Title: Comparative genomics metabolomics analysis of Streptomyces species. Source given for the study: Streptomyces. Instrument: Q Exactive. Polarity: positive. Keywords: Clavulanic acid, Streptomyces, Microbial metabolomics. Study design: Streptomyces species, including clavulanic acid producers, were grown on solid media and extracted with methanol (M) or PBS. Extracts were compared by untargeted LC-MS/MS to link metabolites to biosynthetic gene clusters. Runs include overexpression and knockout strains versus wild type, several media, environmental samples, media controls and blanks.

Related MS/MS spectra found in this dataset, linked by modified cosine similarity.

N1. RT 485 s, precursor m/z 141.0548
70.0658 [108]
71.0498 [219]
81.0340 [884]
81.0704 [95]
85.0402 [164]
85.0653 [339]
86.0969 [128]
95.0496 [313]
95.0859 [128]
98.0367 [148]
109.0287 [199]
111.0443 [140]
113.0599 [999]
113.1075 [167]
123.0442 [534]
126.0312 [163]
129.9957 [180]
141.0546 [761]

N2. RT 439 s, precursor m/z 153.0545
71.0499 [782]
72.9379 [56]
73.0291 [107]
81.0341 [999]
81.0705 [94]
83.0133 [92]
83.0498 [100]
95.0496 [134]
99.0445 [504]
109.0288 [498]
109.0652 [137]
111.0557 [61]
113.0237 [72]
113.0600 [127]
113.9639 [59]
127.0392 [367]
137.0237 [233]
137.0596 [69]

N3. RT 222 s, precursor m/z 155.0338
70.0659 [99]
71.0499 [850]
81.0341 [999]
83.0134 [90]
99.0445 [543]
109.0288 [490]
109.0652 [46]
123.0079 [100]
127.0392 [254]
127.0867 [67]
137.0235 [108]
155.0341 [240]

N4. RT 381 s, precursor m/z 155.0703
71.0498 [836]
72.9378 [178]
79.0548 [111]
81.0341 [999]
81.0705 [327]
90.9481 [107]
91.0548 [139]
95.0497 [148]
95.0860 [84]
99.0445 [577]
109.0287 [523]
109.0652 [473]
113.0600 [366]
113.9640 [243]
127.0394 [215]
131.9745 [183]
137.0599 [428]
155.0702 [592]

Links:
N2 to N3: +1.9794, +O -CH2
N1 to N3: +13.9791, +O -H2
N2 to N4: +2.0158, +H2

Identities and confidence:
N3: C7H6O4, [M+H]+: patulin or an isomer (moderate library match). O=C1C=C2C(=CCOC2O)O1
N2: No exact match. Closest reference: patulin, O=C1C=C2C(=CCOC2O)O1 ([M+H]+ 155.0339), shifted by -1.9793 (+CH2 -O). So [M+H]+ of C8H8O3. The formula is firmer than the structure.
N1: analog of N3 with +H2 -O: C7H8O3 as [M+H]+ (level 3). Suggests a carbonyl reduced to CH2.
N4: The ion is C8H11O3+.
